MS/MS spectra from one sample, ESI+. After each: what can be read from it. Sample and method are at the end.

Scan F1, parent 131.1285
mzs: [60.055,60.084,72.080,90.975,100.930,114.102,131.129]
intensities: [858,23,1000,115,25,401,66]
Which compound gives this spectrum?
Agmatine, N=C(N)NCCCCN; C5H14N4, [M+H]+. No standard was run. Confidence 0.94. RT = 87 s.
Assigned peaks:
- 131.129: precursor
- 114.102: C5H12N3+
- 72.080: C4H10N+ (piece *CCCCN)
Chance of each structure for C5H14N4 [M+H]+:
- Agmatine, N=C(N)NCCCCN (94%)
- not listed (6%)

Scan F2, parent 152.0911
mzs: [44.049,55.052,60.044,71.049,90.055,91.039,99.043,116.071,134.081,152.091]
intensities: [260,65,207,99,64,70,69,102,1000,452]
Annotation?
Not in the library, but it fragments like Kanosamine (NC(C(O)C=O)C(O)C(O)CO) offset by -27.9949 = -CO. 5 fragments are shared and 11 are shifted. Ion C5H14NO4+, neutral C5H13NO4. The scaffold is a hypothesis. RT = 87 s.
Assigned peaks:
- 152.091: precursor
- 134.081: C5H12NO3+
- 116.071: C5H10NO2+
- 99.043: C5H7O2+
- 90.055: C3H8NO2+
- 71.049: C4H7O+
- 60.044: C2H6NO+
- 44.049: C2H6N+

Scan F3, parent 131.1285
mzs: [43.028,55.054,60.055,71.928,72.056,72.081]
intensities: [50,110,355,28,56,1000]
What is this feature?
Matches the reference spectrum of Agmatine. Formula C5H14N4, ion [M+H]+, structure C(N)CCCNC(=N)N. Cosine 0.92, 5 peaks. RT = 87 s.
Assigned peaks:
- 72.081: C4H10N+ (piece *CCCCN)

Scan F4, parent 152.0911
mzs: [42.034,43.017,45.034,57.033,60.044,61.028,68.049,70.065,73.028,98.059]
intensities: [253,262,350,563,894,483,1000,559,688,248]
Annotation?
The ion is C5H14NO4+. Confidence 1.00. RT = 90 s.
Assigned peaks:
- 73.028: C3H5O2+
- 70.065: C4H8N+
- 68.049: C4H6N+
- 61.028: C2H5O2+
- 60.044: C2H6NO+
- 57.033: C3H5O+
- 45.034: C2H5O+
- 43.017: C2H3O+
- 42.034: C2H4N+

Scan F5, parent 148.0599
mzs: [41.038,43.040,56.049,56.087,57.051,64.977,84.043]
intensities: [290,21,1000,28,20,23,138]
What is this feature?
The ion is C5H10NO4+. Confidence 1.00. RT = 91 s.
Assigned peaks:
- 84.043: C4H6NO+
- 56.049: C3H6N+
- 41.038: C3H5+

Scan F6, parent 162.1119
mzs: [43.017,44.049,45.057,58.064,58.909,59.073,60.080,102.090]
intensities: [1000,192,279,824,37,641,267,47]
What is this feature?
The ion is C7H16NO3+. Class: Organonitrogen compounds. Confidence 1.00. RT = 90 s.
Assigned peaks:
- 60.080: C3H10N+
- 58.064: C3H8N+
- 44.049: C2H6N+
- 43.017: C2H3O+

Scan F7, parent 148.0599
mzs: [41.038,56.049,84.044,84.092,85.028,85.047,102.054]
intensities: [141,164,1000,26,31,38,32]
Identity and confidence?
glutamic acid, C5H9NO4, [M+H]+, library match (level 2). SMILES NC(CCC(=O)O)C(=O)O. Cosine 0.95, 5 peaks. RT = 91 s.
Assigned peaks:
- 102.054: C4H8NO2+
- 85.028: C4H5O2+
- 84.044: C4H6NO+
- 56.049: C3H6N+
- 41.038: C3H5+

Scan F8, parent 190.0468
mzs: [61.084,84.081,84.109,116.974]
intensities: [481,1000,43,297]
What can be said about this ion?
Likely formula C5H13NO4 ([M+K]+, ion C5H13KNO4+). This ion alone may not settle the call. Confidence 0.92. RT = 88 s

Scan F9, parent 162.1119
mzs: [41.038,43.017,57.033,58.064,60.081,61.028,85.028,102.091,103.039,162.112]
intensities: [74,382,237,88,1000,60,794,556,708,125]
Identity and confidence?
The ion is C7H16NO3+. Class: Organonitrogen compounds. Confidence 1.00. RT = 90 s.
Assigned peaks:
- 162.112: precursor
- 103.039: C4H7O3+
- 102.091: C5H12NO+
- 85.028: C4H5O2+
- 61.028: C2H5O2+
- 60.081: C3H10N+
- 58.064: C3H8N+
- 57.033: C3H5O+
- 43.017: C2H3O+
- 41.038: C3H5+

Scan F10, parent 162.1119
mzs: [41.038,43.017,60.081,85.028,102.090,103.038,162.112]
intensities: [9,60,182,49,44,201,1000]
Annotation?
The ion is C7H16NO3+. Confidence 1.00. RT = 90 s.
Assigned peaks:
- 162.112: precursor
- 103.038: C4H7O3+
- 102.090: C5H12NO+
- 85.028: C4H5O2+
- 60.081: C3H10N+
- 43.017: C2H3O+
- 41.038: C3H5+

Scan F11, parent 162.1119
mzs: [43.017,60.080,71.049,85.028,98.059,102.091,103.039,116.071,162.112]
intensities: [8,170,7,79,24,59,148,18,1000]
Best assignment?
The ion is C7H16NO3+. Confidence 1.00. RT = 92 s.
Assigned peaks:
- 162.112: precursor
- 116.071: C5H10NO2+
- 103.039: C4H7O3+
- 102.091: C5H12NO+
- 85.028: C4H5O2+
- 71.049: C4H7O+
- 60.080: C3H10N+
- 43.017: C2H3O+

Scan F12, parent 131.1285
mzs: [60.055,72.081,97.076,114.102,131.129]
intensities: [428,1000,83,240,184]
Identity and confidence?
Agmatine, N=C(N)NCCCCN; C5H14N4, [M+H]+. No standard was run. Confidence 0.95. RT = 82 s.
Assigned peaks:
- 131.129: precursor
- 114.102: C5H12N3+
- 72.081: C4H10N+ (piece *CCCCN)
Chance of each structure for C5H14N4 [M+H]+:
- Agmatine, N=C(N)NCCCCN (95%)
- not listed (5%)

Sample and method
Species: Aspergillus section Flavi
Acquired on: Agilent Quadrupole Time-of-Flight LC/MS
Material: agar culture plugs
Time: 7 days
Extract: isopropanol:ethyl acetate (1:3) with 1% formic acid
Medium: Czapek yeast agar (CYA)
Project: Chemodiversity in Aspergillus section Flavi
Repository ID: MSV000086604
